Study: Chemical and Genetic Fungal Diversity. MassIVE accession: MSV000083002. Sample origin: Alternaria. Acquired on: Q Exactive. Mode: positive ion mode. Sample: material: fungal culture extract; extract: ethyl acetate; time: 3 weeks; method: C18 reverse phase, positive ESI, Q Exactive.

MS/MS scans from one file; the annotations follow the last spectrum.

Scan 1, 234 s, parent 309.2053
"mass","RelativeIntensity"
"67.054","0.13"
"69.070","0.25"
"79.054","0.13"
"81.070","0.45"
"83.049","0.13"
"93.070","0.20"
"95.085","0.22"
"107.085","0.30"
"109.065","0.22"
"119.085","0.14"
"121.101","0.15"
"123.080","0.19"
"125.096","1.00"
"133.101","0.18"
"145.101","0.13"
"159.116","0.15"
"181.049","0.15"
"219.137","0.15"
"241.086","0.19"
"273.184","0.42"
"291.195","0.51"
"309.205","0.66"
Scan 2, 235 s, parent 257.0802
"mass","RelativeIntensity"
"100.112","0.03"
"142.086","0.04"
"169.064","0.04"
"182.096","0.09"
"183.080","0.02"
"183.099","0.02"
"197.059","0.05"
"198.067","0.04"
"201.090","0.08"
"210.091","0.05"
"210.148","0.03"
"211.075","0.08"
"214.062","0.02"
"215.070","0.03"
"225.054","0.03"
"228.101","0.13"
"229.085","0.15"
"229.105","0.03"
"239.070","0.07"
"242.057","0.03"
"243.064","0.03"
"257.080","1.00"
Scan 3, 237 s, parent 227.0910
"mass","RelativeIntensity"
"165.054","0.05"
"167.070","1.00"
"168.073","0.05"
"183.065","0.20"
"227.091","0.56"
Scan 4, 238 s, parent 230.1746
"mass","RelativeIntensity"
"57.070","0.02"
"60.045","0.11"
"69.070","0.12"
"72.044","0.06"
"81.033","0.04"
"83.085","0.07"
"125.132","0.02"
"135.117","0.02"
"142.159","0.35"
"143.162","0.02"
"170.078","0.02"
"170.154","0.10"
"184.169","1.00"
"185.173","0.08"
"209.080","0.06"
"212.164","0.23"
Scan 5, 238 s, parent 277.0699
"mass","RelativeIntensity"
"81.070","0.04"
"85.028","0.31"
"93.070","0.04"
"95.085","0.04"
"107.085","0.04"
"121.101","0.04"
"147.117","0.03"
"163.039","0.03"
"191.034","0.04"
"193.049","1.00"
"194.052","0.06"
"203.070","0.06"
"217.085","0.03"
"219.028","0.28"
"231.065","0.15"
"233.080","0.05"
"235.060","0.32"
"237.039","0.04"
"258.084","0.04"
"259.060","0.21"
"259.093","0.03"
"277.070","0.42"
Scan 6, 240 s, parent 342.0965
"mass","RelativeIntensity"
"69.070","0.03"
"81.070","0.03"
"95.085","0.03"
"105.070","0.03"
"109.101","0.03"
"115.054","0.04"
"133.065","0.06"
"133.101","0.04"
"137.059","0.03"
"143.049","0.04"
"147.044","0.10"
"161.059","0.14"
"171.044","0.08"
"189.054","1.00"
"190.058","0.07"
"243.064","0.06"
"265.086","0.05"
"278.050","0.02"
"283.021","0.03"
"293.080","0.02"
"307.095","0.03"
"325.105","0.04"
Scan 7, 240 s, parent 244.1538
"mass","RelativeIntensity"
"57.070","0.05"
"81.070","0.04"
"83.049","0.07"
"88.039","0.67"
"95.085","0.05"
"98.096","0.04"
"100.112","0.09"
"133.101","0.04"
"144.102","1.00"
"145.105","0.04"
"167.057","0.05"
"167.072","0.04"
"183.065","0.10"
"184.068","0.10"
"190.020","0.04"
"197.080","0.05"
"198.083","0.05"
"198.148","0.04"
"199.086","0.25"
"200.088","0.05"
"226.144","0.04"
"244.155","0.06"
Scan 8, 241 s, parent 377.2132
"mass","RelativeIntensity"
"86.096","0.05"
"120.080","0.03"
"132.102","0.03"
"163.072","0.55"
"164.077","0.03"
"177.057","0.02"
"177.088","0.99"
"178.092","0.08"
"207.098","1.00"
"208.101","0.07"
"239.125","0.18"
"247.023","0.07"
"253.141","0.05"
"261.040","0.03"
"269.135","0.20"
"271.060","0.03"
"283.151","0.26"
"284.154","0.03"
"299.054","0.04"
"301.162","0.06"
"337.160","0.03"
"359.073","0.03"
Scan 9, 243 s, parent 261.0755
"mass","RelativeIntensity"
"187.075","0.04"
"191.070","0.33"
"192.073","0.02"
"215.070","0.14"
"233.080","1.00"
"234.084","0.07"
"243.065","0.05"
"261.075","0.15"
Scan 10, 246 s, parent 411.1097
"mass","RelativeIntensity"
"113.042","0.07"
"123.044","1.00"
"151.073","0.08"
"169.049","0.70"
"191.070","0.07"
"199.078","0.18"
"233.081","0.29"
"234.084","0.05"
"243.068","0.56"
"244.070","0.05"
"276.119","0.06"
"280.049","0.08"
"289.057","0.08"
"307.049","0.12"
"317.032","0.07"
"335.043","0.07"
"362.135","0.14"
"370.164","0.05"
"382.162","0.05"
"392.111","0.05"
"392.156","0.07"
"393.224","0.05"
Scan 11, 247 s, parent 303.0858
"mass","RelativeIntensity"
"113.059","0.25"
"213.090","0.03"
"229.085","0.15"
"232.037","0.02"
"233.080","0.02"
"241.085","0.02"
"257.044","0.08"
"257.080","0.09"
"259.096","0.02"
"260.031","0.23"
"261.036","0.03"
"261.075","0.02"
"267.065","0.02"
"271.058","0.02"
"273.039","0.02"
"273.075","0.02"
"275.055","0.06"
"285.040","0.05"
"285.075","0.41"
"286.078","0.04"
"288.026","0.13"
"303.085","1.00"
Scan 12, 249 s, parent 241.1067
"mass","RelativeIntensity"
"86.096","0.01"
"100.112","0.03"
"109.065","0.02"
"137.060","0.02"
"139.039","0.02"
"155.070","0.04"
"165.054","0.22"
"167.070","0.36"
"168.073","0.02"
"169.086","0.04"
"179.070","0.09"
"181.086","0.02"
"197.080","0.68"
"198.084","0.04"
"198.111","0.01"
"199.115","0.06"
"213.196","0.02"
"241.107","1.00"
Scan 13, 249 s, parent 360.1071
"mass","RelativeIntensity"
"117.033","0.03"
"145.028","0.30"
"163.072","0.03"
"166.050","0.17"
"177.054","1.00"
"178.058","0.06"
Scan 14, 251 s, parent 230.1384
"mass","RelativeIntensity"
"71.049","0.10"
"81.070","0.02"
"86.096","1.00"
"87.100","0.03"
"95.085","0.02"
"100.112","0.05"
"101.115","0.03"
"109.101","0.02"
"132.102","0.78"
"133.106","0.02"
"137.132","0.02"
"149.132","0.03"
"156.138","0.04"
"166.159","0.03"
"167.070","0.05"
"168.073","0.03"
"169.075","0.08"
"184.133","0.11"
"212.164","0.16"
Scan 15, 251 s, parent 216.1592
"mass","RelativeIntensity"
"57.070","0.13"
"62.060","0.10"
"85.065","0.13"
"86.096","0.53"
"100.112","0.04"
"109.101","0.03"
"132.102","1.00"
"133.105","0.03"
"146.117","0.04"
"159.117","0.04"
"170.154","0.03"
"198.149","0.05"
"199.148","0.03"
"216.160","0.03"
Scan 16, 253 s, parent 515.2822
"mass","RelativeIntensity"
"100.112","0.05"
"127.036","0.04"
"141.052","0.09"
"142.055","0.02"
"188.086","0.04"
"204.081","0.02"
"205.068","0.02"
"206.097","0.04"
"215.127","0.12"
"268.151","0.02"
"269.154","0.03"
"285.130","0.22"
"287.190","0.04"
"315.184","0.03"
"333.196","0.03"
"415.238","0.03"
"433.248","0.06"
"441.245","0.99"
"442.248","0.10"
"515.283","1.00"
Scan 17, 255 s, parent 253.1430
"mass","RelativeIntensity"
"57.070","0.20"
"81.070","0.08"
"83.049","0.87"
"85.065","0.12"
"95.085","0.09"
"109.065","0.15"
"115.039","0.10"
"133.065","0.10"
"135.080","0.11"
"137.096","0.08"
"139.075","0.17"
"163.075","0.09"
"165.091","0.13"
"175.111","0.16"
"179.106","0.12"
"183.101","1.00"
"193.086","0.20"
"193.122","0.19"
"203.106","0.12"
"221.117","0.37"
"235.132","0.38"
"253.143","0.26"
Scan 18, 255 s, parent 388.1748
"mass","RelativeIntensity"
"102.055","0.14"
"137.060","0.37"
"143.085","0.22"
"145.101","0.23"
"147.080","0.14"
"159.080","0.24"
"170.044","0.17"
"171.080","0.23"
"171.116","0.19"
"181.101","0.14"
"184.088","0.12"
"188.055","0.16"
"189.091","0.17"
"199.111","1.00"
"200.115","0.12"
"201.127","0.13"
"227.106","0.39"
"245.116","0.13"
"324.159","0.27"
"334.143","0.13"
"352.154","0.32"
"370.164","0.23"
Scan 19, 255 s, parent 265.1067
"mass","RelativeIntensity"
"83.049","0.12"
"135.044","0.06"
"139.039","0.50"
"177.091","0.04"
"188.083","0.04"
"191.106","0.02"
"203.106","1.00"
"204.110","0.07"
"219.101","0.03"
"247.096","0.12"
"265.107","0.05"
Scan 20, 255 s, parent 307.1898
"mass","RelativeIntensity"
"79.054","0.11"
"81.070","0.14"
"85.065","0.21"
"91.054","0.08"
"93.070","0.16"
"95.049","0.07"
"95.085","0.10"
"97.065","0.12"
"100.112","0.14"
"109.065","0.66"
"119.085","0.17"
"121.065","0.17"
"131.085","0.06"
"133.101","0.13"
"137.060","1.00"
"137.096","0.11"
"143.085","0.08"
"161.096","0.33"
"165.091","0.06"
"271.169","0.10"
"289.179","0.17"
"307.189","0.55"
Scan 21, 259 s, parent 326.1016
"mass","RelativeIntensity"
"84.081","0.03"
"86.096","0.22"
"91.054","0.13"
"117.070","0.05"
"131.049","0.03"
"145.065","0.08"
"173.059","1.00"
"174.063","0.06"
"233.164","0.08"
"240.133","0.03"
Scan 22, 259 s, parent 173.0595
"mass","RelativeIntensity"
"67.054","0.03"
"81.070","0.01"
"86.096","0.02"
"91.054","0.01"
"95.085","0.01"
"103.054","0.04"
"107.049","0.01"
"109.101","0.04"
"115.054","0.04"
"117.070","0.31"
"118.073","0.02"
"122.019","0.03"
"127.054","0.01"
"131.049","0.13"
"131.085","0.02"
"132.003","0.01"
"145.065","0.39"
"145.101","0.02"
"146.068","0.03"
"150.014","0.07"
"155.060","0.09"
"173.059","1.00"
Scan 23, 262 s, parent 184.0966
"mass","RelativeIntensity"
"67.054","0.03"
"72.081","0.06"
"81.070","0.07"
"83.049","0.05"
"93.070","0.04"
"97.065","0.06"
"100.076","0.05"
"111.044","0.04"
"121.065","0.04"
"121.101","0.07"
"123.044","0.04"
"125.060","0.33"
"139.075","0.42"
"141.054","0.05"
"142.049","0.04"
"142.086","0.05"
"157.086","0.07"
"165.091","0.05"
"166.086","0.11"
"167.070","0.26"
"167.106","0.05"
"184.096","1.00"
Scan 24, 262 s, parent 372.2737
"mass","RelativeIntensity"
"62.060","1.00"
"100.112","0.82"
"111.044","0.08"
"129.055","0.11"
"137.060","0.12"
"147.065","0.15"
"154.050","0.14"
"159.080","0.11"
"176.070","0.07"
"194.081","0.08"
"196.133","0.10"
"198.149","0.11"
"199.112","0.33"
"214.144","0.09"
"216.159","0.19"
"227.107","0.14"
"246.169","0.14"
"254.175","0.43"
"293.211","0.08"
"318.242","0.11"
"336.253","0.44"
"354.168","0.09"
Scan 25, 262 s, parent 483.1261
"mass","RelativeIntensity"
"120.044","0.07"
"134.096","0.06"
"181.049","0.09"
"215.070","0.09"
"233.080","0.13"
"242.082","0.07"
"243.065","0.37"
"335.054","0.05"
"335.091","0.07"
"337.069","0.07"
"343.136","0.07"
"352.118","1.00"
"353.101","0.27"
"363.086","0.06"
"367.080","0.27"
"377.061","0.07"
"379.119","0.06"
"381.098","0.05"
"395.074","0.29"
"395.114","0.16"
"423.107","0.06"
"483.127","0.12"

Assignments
1 (309.2053): Ion formula C18H29O4+; adduct and structure open.
Annotated peaks: 309.205 precursor; 291.195 C18H27O3+; 273.184 C18H25O2+; 219.137 C14H19O2+; 181.049 C9H9O4+; 159.116 C12H15+; 145.101 C11H13+; 133.101 C10H13+; 125.096 C8H13O+; 123.080 C8H11O+; 121.101 C9H13+; 119.085 C9H11+; 109.065 C7H9O+; 107.085 C8H11+; 95.085 C7H11+; 93.070 C7H9+; 83.049 C5H7O+; 81.070 C6H9+; 79.054 C6H7+; 69.070 C5H9+; 67.054 C5H7+
2 (257.0802): Ion formula C15H13O4+; adduct and structure open. Estimated probability 0.99.
Annotated peaks: 257.080 precursor; 243.064 C14H11O4+; 242.057 C14H10O4+•; 239.070 C15H11O3+; 229.085 C14H13O3+; 225.054 C14H9O3+; 215.070 C13H11O3+; 214.062 C13H10O3+•; 211.075 C14H11O2+; 201.090 C13H13O2+; 198.067 C13H10O2+•; 197.059 C13H9O2+; 183.080 C13H11O+; 169.064 C12H9O+
3 (227.0910): Ion formula C11H15O5+; adduct and structure open. Estimated probability 0.93.
Annotated peaks: 227.091 precursor; 183.065 C9H11O4+; 167.070 C9H11O3+; 165.054 C9H9O3+
4 (230.1746): Likely formula C12H23NO3 ([M+H]+, ion C12H24NO3+).
Candidates for C12H23NO3 [M+H]+, with the chance of each: 2-acetamidodecanoic acid, CCCCCCCCC(NC(C)=O)C(=O)O 0.19; none of these 0.81
Annotated peaks: 212.164 C12H22NO2+; 184.169 C11H22NO+; 170.154 C10H20NO+; 142.159 C9H20N+; 83.085 C6H11+; 81.033 C5H5O+; 72.044 C3H6NO+; 69.070 C5H9+; 60.045 C2H6NO+
5 (277.0699): Likely formula C14H12O6 ([M+H]+, ion C14H13O6+).
Annotated peaks: 277.070 precursor; 259.060 C14H11O5+; 235.060 C12H11O5+; 233.080 C13H13O4+; 231.065 C13H11O4+; 219.028 C11H7O5+; 203.070 C12H11O3+; 193.049 C10H9O4+; 85.028 C4H5O2+
6 (342.0965): Ion formula C18H16NO6+; adduct and structure open. Estimated probability 1.00.
Annotated peaks: 265.086 C17H13O3+; 243.064 C14H11O4+; 189.054 C11H9O3+; 171.044 C11H7O2+; 161.059 C10H9O2+; 147.044 C9H7O2+; 143.049 C10H7O+; 133.065 C9H9O+; 115.054 C9H7+
7 (244.1538): Ion formula C12H22NO4+; adduct and structure open. Likely class: Carboxylic acids and derivatives. Estimated probability 0.99.
Annotated peaks: 244.155 precursor; 198.148 C11H20NO2+; 144.102 C7H14NO2+; 133.101 C10H13+; 100.112 C6H14N+; 98.096 C6H12N+; 95.085 C7H11+; 88.039 C3H6NO2+; 83.049 C5H7O+; 57.070 C4H9+
8 (377.2132): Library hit: N(COC)(COC)c1nc(N(CO)COC)nc(N(COC)COC)n1; C14H28N6O6; [M+H]+.
Annotated peaks: 301.162 C11H21N6O4+; 283.151 C11H19N6O3+; 207.098 C8H11N6O+; 177.088 C7H9N6+; 163.072 C6H7N6+
9 (261.0755): Ion formula C14H13O5+; adduct and structure open.
Annotated peaks: 261.075 precursor; 243.065 C14H11O4+; 233.080 C13H13O4+; 215.070 C13H11O3+; 191.070 C11H11O3+
10 (411.1097): Likely formula C19H22O8S ([M+H]+, ion C19H23O8S+). Estimated probability 0.92.
Candidates for C19H22O8S [M+H]+, with the chance of each: Cyclothiocurvularin A, CC1CCCC2SCC(O)(C(=O)O)C2C(=O)c2c(O)cc(O)cc2CC(=O)O1 0.30; none of these 0.70
Annotated peaks: 362.135 C19H22O7+•; 317.032 C12H13O8S+; 307.049 C11H15O8S+; 243.068 C11H15O4S+; 233.081 C13H13O4+; 199.078 C10H15O2S+; 191.070 C11H11O3+; 169.049 C8H9O4+; 123.044 C7H7O2+; 113.042 C6H9S+
11 (303.0858): Likely formula C16H14O6 ([M+H]+, ion C16H15O6+).
Annotated peaks: 303.085 precursor; 285.075 C16H13O5+; 275.055 C14H11O6+; 273.075 C15H13O5+; 273.039 C14H9O6+; 267.065 C16H11O4+; 261.075 C14H13O5+; 260.031 C13H8O6+•; 259.096 C15H15O4+; 257.080 C15H13O4+; 257.044 C14H9O5+; 241.085 C15H13O3+; 233.080 C13H13O4+; 229.085 C14H13O3+; 213.090 C14H13O2+; 113.059 C6H9O2+
12 (241.1067): Likely formula C12H16O5 ([M+H]+, ion C12H17O5+).
Candidates for C12H16O5 [M+H]+, with the chance of each: COC(=O)C1=C2CCC3(CC2OC1)OCCO3 0.12; COC(=O)C1C(=O)CC2CC3(CC21)OCCO3 0.08; COc1c2c(oc(=O)c1C)C(C)(O)C(C)OC2 (in silico) 0.06; COC(=O)C1=CC(C)CC(=O)C1C1OCCO1 0.06; COC1=CC(=O)OC12CCC1(CC2)OCCO1 0.03; none of these 0.65
Annotated peaks: 241.107 precursor; 197.080 C10H13O4+; 179.070 C10H11O3+; 169.086 C9H13O3+; 167.070 C9H11O3+; 165.054 C9H9O3+; 155.070 C8H11O3+
13 (360.1071): Likely formula C18H17NO7 ([M+H]+, ion C18H18NO7+). Likely class: Cinnamic acids and derivatives.
Annotated peaks: 177.054 C10H9O3+; 166.050 C8H8NO3+; 145.028 C9H5O2+
14 (230.1384): Likely formula C11H19NO4 ([M+H]+, ion C11H20NO4+). Likely class: Carboxylic acids and derivatives. Estimated probability 0.90.
Annotated peaks: 184.133 C10H18NO2+; 167.070 C9H11O3+; 132.102 C6H14NO2+; 100.112 C6H14N+; 86.096 C5H12N+; 71.049 C4H7O+
15 (216.1592): Likely formula C11H21NO3 ([M+H]+, ion C11H22NO3+). Likely class: Carboxylic acids and derivatives.
Candidates for C11H21NO3 [M+H]+, with the chance of each: 4-methyl-2-(3-methylbutanoylamino)pentanoic acid, CC(C)CC(=O)NC(CC(C)C)C(=O)O (in silico) 0.05; 4-methyl-2-(2-methylbutanoylamino)pentanoic acid, CCC(C)C(=O)NC(CC(C)C)C(=O)O 0.05; none of these 0.90
Annotated peaks: 216.160 precursor; 198.149 C11H20NO2+; 132.102 C6H14NO2+; 100.112 C6H14N+; 86.096 C5H12N+; 85.065 C5H9O+; 62.060 C2H8NO+; 57.070 C4H9+
16 (515.2822): No annotation.
17 (253.1430): Likely formula C14H20O4 ([M+H]+, ion C14H21O4+).
Candidates for C14H20O4 [M+H]+, with the chance of each: COC1=C(C)C(=O)C(C(=O)C(C)C)C(=O)C1(C)C 0.21; 2,2,4,4-Tetramethyl-6-(1-oxobutyl)-1,3,5-cyclohexanetrione, CCCC(=O)C1C(=O)C(C)(C)C(=O)C(C)(C)C1=O 0.06; CC(C)C(=O)C1=C(O)C(C)(C)C(=O)C(C)(C)C1=O 0.03; CCCC(=O)C1C(=O)C(C)=C(OC)C(C)(C)C1=O (in silico) 0.03; none of these 0.67
Annotated peaks: 253.143 precursor; 235.132 C14H19O3+; 221.117 C13H17O3+; 203.106 C13H15O2+; 193.122 C12H17O2+; 193.086 C11H13O3+; 183.101 C10H15O3+; 179.106 C11H15O2+; 175.111 C12H15O+; 165.091 C10H13O2+; 163.075 C10H11O2+; 139.075 C8H11O2+; 137.096 C9H13O+; 135.080 C9H11O+; 133.065 C9H9O+; 115.039 C5H7O3+; 109.065 C7H9O+; 95.085 C7H11+; 85.065 C5H9O+; 83.049 C5H7O+; 81.070 C6H9+; 57.070 C4H9+
18 (388.1748): Likely formula C21H25NO6 ([M+H]+, ion C21H26NO6+). Estimated probability 0.92.
Candidates for C21H25NO6 [M+H]+, with the chance of each: CC=C(C=C(C)C=CC=CC=C(C)C(=O)C1C(=O)NC2(O)CCOC12)C(=O)O 0.19; CC=C(C=C(C)C=CC=CC=C(C)C(=O)C12OC1C(C)(O)NC2=O)C(=O)OC (in silico) 0.04; none of these 0.77
Annotated peaks: 370.164 C21H24NO5+; 352.154 C21H22NO4+; 334.143 C21H20NO3+; 324.159 C20H22NO3+; 245.116 C15H17O3+; 227.106 C15H15O2+; 201.127 C14H17O+; 199.111 C14H15O+; 189.091 C12H13O2+; 188.055 C7H10NO5+; 184.088 C13H12O+•; 181.101 C14H13+; 171.116 C13H15+; 171.080 C12H11O+; 170.044 C7H8NO4+; 159.080 C11H11O+; 147.080 C10H11O+; 145.101 C11H13+; 143.085 C11H11+; 137.060 C8H9O2+; 102.055 C4H8NO2+
19 (265.1067): Ion formula C14H17O5+; adduct and structure open.
Annotated peaks: 265.107 precursor; 247.096 C14H15O4+; 203.106 C13H15O2+; 177.091 C11H13O2+; 139.039 C7H7O3+; 135.044 C8H7O2+; 83.049 C5H7O+
20 (307.1898): Ion formula C18H27O4+; adduct and structure open. Estimated probability 0.99.
Annotated peaks: 307.189 precursor; 289.179 C18H25O3+; 271.169 C18H23O2+; 165.091 C10H13O2+; 161.096 C11H13O+; 143.085 C11H11+; 137.096 C9H13O+; 137.060 C8H9O2+; 133.101 C10H13+; 131.085 C10H11+; 121.065 C8H9O+; 119.085 C9H11+; 109.065 C7H9O+; 97.065 C6H9O+; 95.085 C7H11+; 95.049 C6H7O+; 93.070 C7H9+; 91.054 C7H7+; 85.065 C5H9O+; 81.070 C6H9+; 79.054 C6H7+
21 (326.1016): Ion formula C18H16NO5+; adduct and structure open. Estimated probability 1.00.
Annotated peaks: 173.059 C11H9O2+; 145.065 C10H9O+; 117.070 C9H9+; 91.054 C7H7+
22 (173.0595): Ion formula C11H9O2+; adduct and structure open. Estimated probability 1.00.
Annotated peaks: 173.059 precursor; 145.065 C10H9O+; 131.049 C9H7O+; 117.070 C9H9+; 115.054 C9H7+; 103.054 C8H7+
23 (184.0966): Ion formula C9H14NO3+; adduct and structure open. Estimated probability 1.00.
Annotated peaks: 184.096 precursor; 167.070 C9H11O3+; 166.086 C9H12NO2+; 157.086 C8H13O3+; 142.086 C7H12NO2+; 142.049 C6H8NO3+; 141.054 C7H9O3+; 139.075 C8H11O2+; 125.060 C7H9O2+; 123.044 C7H7O2+; 121.065 C8H9O+; 111.044 C6H7O2+; 100.076 C5H10NO+; 97.065 C6H9O+; 93.070 C7H9+; 83.049 C5H7O+; 81.070 C6H9+; 72.081 C4H10N+; 67.054 C5H7+
24 (372.2737): Likely formula C20H37NO5 ([M+H]+, ion C20H38NO5+).
Annotated peaks: 336.253 C20H34NO3+; 318.242 C20H32NO2+; 293.211 C18H29O3+; 254.175 C14H24NO3+; 246.169 C12H24NO4+; 216.159 C11H22NO3+; 214.144 C11H20NO3+; 199.112 C14H15O+; 198.149 C11H20NO2+; 196.133 C11H18NO2+; 194.081 C10H12NO3+; 176.070 C10H10NO2+; 159.080 C11H11O+; 154.050 C7H8NO3+; 147.065 C6H11O4+; 137.060 C8H9O2+; 129.055 C6H9O3+; 111.044 C6H7O2+; 100.112 C6H14N+; 62.060 C2H8NO+
25 (483.1261): Not annotated.
